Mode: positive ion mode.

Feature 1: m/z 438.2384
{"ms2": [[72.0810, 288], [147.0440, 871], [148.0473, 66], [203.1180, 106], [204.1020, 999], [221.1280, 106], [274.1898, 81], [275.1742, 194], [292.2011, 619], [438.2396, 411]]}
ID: Level 3: C25H31N3O4 | [M+H]+ | Dicoumaroyl Spermidine or isomer | O=C(C=Cc1ccc(O)cc1)NCCCCNCCCNC(=O)C=Cc1ccc(O)cc1. Elutes at 184 s.
Assigned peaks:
72.0810 C4H10N+
147.0440 C9H7O2+
203.1180 C12H15N2O+
204.1020 C12H14NO2+
221.1280 C12H17N2O2+
275.1742 C16H23N2O2+
292.2011 C16H26N3O2+
438.2396 C25H32N3O4+ (precursor)

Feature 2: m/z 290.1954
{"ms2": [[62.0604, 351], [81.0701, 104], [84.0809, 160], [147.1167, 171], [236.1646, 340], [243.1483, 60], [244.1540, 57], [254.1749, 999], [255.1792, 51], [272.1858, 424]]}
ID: Ion C14H28NO5+, likely [M+H]+ of C14H27NO5; structure open. Estimated probability 0.96. Elutes at 181 s.
Assigned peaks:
62.0604 C2H8NO+
81.0701 C6H9+
84.0809 C5H10N+
147.1167 C11H15+
236.1646 C14H22NO2+ loss of 3 H2O
244.1540 C12H22NO4+ loss of C2H6O
254.1749 C14H24NO3+ loss of 2 H2O
272.1858 C14H26NO4+ loss of H2O

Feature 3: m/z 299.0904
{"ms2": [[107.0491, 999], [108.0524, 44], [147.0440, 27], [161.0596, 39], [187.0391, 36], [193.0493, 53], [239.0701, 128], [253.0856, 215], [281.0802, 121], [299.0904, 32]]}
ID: Ion formula C17H15O5+; adduct and structure open. Estimated probability 1.00. Elutes at 212 s.
Assigned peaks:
107.0491 C7H7O+
193.0493 C10H9O4+
239.0701 C15H11O3+ loss of C2H4O2
253.0856 C16H13O3+ loss of CH2O2
281.0802 C17H13O4+ loss of H2O
299.0904 C17H15O5+ (precursor)

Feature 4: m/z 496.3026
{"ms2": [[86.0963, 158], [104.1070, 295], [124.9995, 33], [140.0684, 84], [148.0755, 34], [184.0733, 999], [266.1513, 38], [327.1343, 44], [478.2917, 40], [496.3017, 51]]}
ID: [M+H]+ of PC 15:0, C23H46NO8P. Estimated probability 0.92. Elutes at 223 s.
Assigned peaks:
86.0963 C5H12N+
104.1070 C5H14NO+
184.0733 C5H15NO4P+
478.2917 C23H45NO7P+ loss of H2O
496.3017 C23H47NO8P+ (precursor)

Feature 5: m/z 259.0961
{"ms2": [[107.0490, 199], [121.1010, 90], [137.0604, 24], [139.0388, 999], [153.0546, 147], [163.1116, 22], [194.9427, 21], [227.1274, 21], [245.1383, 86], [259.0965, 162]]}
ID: Ion formula C15H15O4+; adduct and structure open. Estimated probability 1.00. Elutes at 213 s.
Assigned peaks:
107.0490 C7H7O+
139.0388 C7H7O3+
153.0546 C8H9O3+
259.0965 C15H15O4+ (precursor)

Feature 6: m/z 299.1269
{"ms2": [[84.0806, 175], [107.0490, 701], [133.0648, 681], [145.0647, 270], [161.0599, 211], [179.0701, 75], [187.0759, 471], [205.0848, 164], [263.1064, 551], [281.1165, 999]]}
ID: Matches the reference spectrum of Enterolactone. Formula C18H18O4, ion [M+H]+, structure c1ccc(O)cc1CC1C(=O)OCC1Cc1cccc(O)c1. Elutes at 198 s.
Assigned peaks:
107.0490 C7H7O+ from *Cc1cccc(O)c1
133.0648 C9H9O+
145.0647 C10H9O+
161.0599 C10H9O2+
179.0701 C10H11O3+
187.0759 C12H11O2+
263.1064 C18H15O2+ loss of 2 H2O
281.1165 C18H17O3+ loss of H2O

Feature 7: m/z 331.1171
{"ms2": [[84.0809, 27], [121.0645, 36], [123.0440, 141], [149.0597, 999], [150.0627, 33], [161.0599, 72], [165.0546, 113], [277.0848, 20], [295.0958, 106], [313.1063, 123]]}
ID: Ion C18H19O6+, likely [M+H]+ of C18H18O6; structure open. Estimated probability 0.99. Elutes at 180 s.
Candidates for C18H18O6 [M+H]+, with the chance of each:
3,4-bis[(3,4-dihydroxyphenyl)methyl]oxolan-2-one, O=C1OCC(Cc2ccc(O)c(O)c2)C1Cc1ccc(O)c(O)c1, p=13%
O=C1OCC(Cc2cc(O)cc(O)c2)C1Cc1cc(O)cc(O)c1 (in silico), p=6%
other, p=81%
Assigned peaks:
123.0440 C7H7O2+
149.0597 C9H9O2+
161.0599 C10H9O2+
165.0546 C9H9O3+
295.0958 C18H15O4+ loss of 2 H2O
313.1063 C18H17O5+ loss of H2O

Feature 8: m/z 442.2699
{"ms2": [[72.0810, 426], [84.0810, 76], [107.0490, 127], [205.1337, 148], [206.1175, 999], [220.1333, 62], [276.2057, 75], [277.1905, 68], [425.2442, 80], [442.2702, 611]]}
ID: Ion C25H36N3O4+, likely [M+H]+ of C25H35N3O4; structure open. Class: Phenols. Estimated probability 0.96. Elutes at 170 s.
Candidates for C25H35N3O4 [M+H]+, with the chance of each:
NCCCCN(CCCNC(=O)CCc1ccc(O)cc1)C(=O)CCc1ccc(O)cc1 (in silico), p=17%
O=C(CCc1ccc(O)cc1)NCCCCNCCCNC(=O)CCc1ccc(O)cc1 (in silico), p=3%
other, p=80%
Assigned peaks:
72.0810 C4H10N+
84.0810 C5H10N+
107.0490 C7H7O+
205.1337 C12H17N2O+
206.1175 C12H16NO2+
220.1333 C13H18NO2+
277.1905 C16H25N2O2+
425.2442 C25H33N2O4+ loss of NH3
442.2702 C25H36N3O4+ (precursor)

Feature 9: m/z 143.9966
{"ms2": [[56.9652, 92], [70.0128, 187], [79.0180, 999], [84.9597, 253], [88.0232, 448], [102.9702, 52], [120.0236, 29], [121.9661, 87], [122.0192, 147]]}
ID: Not annotated. Elutes at 212 s.

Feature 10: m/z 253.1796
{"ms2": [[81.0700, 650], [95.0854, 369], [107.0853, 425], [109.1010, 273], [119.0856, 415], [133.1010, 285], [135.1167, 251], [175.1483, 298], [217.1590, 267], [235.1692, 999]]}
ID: Ion C15H25O3+, likely [M+H]+ of C15H24O3; structure open. Estimated probability 0.72. Elutes at 182 s.
Assigned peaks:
81.0700 C6H9+
95.0854 C7H11+
107.0853 C8H11+
109.1010 C8H13+
119.0856 C9H11+
133.1010 C10H13+
135.1167 C10H15+
175.1483 C13H19+ loss of C2H6O3
217.1590 C15H21O+ loss of 2 H2O
235.1692 C15H23O2+ loss of H2O

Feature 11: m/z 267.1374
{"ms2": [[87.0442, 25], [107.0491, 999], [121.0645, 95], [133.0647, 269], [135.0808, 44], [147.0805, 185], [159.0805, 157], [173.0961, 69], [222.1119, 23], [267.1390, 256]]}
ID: Ion formula C18H19O2+; adduct and structure open. Estimated probability 1.00. Elutes at 223 s.
Assigned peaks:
107.0491 C7H7O+
121.0645 C8H9O+
133.0647 C9H9O+
135.0808 C9H11O+
147.0805 C10H11O+
159.0805 C11H11O+
173.0961 C12H13O+ loss of C6H6O
267.1390 C18H19O2+ (precursor)

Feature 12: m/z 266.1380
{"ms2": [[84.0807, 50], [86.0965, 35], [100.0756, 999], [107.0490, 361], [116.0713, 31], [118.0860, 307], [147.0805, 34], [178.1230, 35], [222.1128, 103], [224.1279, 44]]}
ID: Ion formula C14H20NO4+; adduct and structure open. Estimated probability 1.00. Elutes at 172 s.
Assigned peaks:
84.0807 C5H10N+
100.0756 C5H10NO+
107.0490 C7H7O+
118.0860 C5H12NO2+
222.1128 C12H16NO3+ loss of C2H4O
224.1279 C12H18NO3+ loss of C2H2O

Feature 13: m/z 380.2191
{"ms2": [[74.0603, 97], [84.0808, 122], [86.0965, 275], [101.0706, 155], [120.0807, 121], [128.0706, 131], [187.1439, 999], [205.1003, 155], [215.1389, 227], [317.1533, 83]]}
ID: Ion C19H30N3O5+, likely [M+H]+ of C19H29N3O5; structure open. Estimated probability 0.97. Elutes at 178 s.
Candidates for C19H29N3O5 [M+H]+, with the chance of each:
Thr-Ile-Phe, CCC(C)C(NC(=O)C(N)C(C)O)C(=O)NC(Cc1ccccc1)C(=O)O, p=44%
Thr-Leu-Phe, CC(C)CC(NC(=O)C(N)C(C)O)C(=O)NC(Cc1ccccc1)C(=O)O, p=7%
other, p=49%
Assigned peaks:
74.0603 C3H8NO+
84.0808 C5H10N+
86.0965 C5H12N+
101.0706 C4H9N2O+
120.0807 C8H10N+
128.0706 C6H10NO2+
187.1439 C9H19N2O2+
205.1003 C16H13+
215.1389 C10H19N2O3+

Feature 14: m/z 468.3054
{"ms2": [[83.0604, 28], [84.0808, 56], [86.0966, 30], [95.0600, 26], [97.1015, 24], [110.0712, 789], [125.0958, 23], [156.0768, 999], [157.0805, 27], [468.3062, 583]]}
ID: Ion formula C24H42N3O6+; adduct and structure open. Class: Carboxylic acids and derivatives. Estimated probability 1.00. Elutes at 220 s.
Assigned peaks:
84.0808 C5H10N+
110.0712 C5H8N3+
156.0768 C6H10N3O2+
468.3062 C24H42N3O6+ (precursor)

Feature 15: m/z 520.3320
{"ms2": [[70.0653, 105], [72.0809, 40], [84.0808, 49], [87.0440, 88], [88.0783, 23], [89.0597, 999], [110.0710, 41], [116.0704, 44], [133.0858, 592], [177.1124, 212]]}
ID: C22H46O12, seen as [M+NH4]+; assigned to undecaethylene glycol, OCCOCCOCCOCCOCCOCCOCCOCCOCCOCCOCCO. Class: Organooxygen compounds. Estimated probability 0.94. Elutes at 174 s.
Candidates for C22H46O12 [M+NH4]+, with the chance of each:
undecaethylene glycol, OCCOCCOCCOCCOCCOCCOCCOCCOCCOCCOCCO, p=94%
other, p=6%
Assigned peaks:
87.0440 C4H7O2+
89.0597 C4H9O2+ from *CCOCCO
133.0858 C6H13O3+ from *CCOCCOCCO
177.1124 C8H17O4+ from *CCOCCOCCOCCO

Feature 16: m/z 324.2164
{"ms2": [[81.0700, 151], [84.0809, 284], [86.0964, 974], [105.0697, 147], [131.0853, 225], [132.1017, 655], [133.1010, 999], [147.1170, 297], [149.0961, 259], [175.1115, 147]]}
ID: C18H29NO4, [M+H]+: JA-L-Ile or an isomer (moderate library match). CCC=CCC1C(=O)CCC1CC(=O)NC(C(=O)O)C(C)CC. Elutes at 201 s.
Assigned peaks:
81.0700 C6H9+
86.0964 C5H12N+
105.0697 C8H9+
131.0853 C10H11+
132.1017 C6H14NO2+
133.1010 C10H13+
147.1170 C11H15+
149.0961 C10H13O+
175.1115 C12H15O+

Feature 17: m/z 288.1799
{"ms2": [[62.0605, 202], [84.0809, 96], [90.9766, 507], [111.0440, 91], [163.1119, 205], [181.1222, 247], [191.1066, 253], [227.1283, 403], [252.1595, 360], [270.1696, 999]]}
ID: Ion C14H26NO5+, likely [M+H]+ of C14H25NO5; structure open. Estimated probability 0.93. Elutes at 187 s.
Candidates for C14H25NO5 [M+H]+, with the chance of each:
O=C(O)CCCCCCCC(=O)CCC(=O)NCCO, p=11%
other, p=89%
Assigned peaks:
62.0605 C2H8NO+
84.0809 C5H10N+
111.0440 C6H7O2+
163.1119 C11H15O+
181.1222 C11H17O2+
191.1066 C12H15O2+ loss of C2H11NO3
227.1283 C12H19O4+ loss of C2H7NO
252.1595 C14H22NO3+ loss of 2 H2O
270.1696 C14H24NO4+ loss of H2O

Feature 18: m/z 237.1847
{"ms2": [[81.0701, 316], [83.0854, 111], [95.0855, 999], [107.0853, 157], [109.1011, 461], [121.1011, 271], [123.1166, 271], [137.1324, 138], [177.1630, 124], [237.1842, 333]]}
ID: Ion formula C15H25O2+; adduct and structure open. Estimated probability 1.00. Elutes at 210 s.
Assigned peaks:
81.0701 C6H9+
83.0854 C6H11+
95.0855 C7H11+
107.0853 C8H11+
109.1011 C8H13+
121.1011 C9H13+
123.1166 C9H15+
137.1324 C10H17+
177.1630 C13H21+ loss of C2H4O2
237.1842 C15H25O2+ (precursor)

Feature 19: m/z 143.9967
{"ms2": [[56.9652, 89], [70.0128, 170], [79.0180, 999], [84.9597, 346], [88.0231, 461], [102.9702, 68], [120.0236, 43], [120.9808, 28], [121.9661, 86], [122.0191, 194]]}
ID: No confident match or formula. Elutes at 196 s.

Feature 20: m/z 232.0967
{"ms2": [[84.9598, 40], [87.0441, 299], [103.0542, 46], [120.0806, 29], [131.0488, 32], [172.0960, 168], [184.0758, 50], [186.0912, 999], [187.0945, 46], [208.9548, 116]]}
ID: Ion formula C13H14NO3+; adduct and structure open. Estimated probability 0.97. Elutes at 172 s.
Candidates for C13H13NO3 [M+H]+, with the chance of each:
2-(furan-2-ylamino)-3-phenylpropanoic acid, O=C(O)C(Cc1ccccc1)Nc1ccco1, p=16%
O=C(O)C(Cc1ccccc1)N1CC=CC1=O (in silico), p=13%
2-(but-3-ynoylamino)-3-phenylpropanoic acid, C#CCC(=O)NC(Cc1ccccc1)C(=O)O, p=9%
O=C(O)C1CCC(=O)N1C=Cc1ccccc1 (in silico), p=3%
other, p=59%
Assigned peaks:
87.0441 C4H7O2+
103.0542 C8H7+
184.0758 C12H10NO+ loss of CH4O2
186.0912 C12H12NO+ loss of CH2O2

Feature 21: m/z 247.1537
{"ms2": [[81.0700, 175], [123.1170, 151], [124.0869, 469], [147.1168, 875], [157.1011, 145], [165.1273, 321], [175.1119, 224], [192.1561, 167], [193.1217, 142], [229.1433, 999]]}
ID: Ion C12H23O5+, likely [M+H]+ of C12H22O5; structure open. Estimated probability 0.99. Elutes at 203 s.
Candidates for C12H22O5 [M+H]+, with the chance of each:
3-hydroxydodecanedioic acid, O=C(O)CCCCCCCCC(O)CC(=O)O, p=30%
5-hydroxydodecanedioic acid, O=C(O)CCCCCCC(O)CCCC(=O)O, p=6%
6-hydroxydodecanedioic acid, O=C(O)CCCCCC(O)CCCCC(=O)O, p=4%
other, p=60%
Assigned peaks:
81.0700 C6H9+
123.1170 C9H15+
147.1168 C11H15+
157.1011 C12H13+ loss of H10O5
165.1273 C11H17O+ loss of CH6O4
175.1119 C12H15O+ loss of H8O4
193.1217 C12H17O2+ loss of 3 H2O
229.1433 C12H21O4+ loss of H2O

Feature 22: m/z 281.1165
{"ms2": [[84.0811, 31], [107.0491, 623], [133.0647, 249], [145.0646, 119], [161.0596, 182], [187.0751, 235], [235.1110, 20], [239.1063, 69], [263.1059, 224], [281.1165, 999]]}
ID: Ion formula C18H17O3+; adduct and structure open. Estimated probability 1.00. Elutes at 198 s.
Assigned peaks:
107.0491 C7H7O+
133.0647 C9H9O+
145.0646 C10H9O+
161.0596 C10H9O2+
187.0751 C12H11O2+ loss of C6H6O
239.1063 C16H15O2+ loss of C2H2O
263.1059 C18H15O2+ loss of H2O
281.1165 C18H17O3+ (precursor)

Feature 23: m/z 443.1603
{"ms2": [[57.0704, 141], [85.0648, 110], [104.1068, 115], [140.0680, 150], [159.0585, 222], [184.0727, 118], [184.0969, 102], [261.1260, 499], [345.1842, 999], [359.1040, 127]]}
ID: Ion C16H32N2O8PS+, likely [M+H]+ of C16H31N2O8PS; structure open. Estimated probability 0.91. Elutes at 195 s.
Assigned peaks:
57.0704 C4H9+
85.0648 C5H9O+
104.1068 C5H14NO+
159.0585 C6H11N2OS+
184.0727 C5H15NO4P+
184.0969 C9H14NO3+
345.1842 C16H29N2O4S+ loss of H3PO4
359.1040 C11H24N2O7PS+ loss of C5H8O

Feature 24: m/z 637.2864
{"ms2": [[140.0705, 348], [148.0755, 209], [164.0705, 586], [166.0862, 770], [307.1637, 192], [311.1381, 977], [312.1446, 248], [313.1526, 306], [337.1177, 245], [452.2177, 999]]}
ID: Ion C33H41N4O9+, likely [M+H]+ of C33H40N4O9; structure open. Estimated probability 0.91. Elutes at 190 s.
Candidates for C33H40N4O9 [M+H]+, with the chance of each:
CC1=C(CCC(=O)O)C(=Cc2[nH]c(CC3NC(=O)C(C(O)CO)=C3C)c(C)c2CCC(=O)O)N=C1C=C1NC(=O)C(C)=C1CCO (in silico), p=6%
Cc1c(C=O)[nH]c(Cc2[nH]c3c(c2C)C(=O)C(C(=O)O)C3c2[nH]c(CC3NC(=O)C(CO)C3C)c(C)c2CCC(=O)O)c1CCO (in silico), p=4%
other, p=90%
Assigned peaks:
140.0705 C7H10NO2+
148.0755 C9H10NO+
164.0705 C9H10NO2+
166.0862 C9H12NO2+
311.1381 C18H19N2O3+
312.1446 C15H22NO6+
313.1526 C15H23NO6+•
337.1177 C19H17N2O4+
452.2177 C25H30N3O5+

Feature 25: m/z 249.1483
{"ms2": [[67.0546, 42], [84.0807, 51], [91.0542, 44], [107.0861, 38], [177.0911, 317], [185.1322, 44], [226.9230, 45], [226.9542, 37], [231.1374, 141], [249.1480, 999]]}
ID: Precursor ion composition C15H21O3+; no structure assigned. Elutes at 190 s.
Assigned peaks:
67.0546 C5H7+
91.0542 C7H7+
107.0861 C8H11+
177.0911 C11H13O2+ loss of C4H8O
185.1322 C14H17+ loss of CH2O2 + H2O
231.1374 C15H19O2+ loss of H2O
249.1480 C15H21O3+ (precursor)

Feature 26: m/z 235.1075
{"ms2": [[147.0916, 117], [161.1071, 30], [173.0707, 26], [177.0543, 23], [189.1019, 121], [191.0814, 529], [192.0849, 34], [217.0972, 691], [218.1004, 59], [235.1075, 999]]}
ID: Ion formula C12H15N2O3+; adduct and structure open. Estimated probability 1.00. Elutes at 174 s.
Assigned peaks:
147.0916 C9H11N2+ loss of C3H4O3
161.1071 C10H13N2+ loss of C2H2O3
189.1019 C11H13N2O+ loss of CH2O2
191.0814 C10H11N2O2+ loss of C2H4O
217.0972 C12H13N2O2+ loss of H2O
235.1075 C12H15N2O3+ (precursor)

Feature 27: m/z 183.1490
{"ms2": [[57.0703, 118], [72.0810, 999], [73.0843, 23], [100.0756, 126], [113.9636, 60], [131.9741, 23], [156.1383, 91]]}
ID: Ion formula C10H19N2O+; adduct and structure open. Estimated probability 1.00. Elutes at 199 s.
Assigned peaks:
57.0703 C4H9+
72.0810 C4H10N+
100.0756 C5H10NO+ loss of C5H9N
156.1383 C9H18NO+ loss of HCN

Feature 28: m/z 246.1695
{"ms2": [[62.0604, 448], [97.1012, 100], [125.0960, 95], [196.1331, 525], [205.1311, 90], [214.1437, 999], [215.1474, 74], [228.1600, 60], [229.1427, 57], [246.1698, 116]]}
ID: Ion formula C12H24NO4+; adduct and structure open. Estimated probability 1.00. Elutes at 200 s.
Assigned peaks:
62.0604 C2H8NO+
97.1012 C7H13+
125.0960 C8H13O+
196.1331 C11H18NO2+ loss of CH6O2
214.1437 C11H20NO3+ loss of CH4O
228.1600 C12H22NO3+ loss of H2O
229.1427 C12H21O4+ loss of NH3
246.1698 C12H24NO4+ (precursor)

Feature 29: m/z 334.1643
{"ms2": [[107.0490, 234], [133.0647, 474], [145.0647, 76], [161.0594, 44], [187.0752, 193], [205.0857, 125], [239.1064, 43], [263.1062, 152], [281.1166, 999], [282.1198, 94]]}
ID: Ion C18H24NO5+, likely [M+NH4]+ of C18H20O5; structure open. Estimated probability 0.98. Elutes at 198 s.
Assigned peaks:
107.0490 C7H7O+
133.0647 C9H9O+
145.0647 C10H9O+
161.0594 C10H9O2+
187.0752 C12H11O2+
205.0857 C12H13O3+
239.1064 C16H15O2+ loss of C2H9NO3
263.1062 C18H15O2+ loss of H9NO3
281.1166 C18H17O3+ loss of 2 H2O + NH3

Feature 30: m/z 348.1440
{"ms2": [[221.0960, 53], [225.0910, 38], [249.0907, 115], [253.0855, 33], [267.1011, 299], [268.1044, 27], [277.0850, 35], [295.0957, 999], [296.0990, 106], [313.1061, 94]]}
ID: Ion formula C18H22NO6+; adduct and structure open. Estimated probability 0.99. Elutes at 205 s.
Assigned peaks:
221.0960 C16H13O+
249.0907 C17H13O2+ loss of CH9NO4
267.1011 C17H15O3+ loss of CH7NO3
295.0957 C18H15O4+ loss of 2 H2O + NH3
313.1061 C18H17O5+ loss of H2O + NH3

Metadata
Species: Mus musculus
Acquired on: Q Exactive
Preparation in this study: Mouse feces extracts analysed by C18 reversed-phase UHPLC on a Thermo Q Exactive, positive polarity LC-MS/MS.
Material: feces
Medium: normal chow diet
Genotype: Fpr1 knockout
Dataset: SEED - Fpr1
Tags: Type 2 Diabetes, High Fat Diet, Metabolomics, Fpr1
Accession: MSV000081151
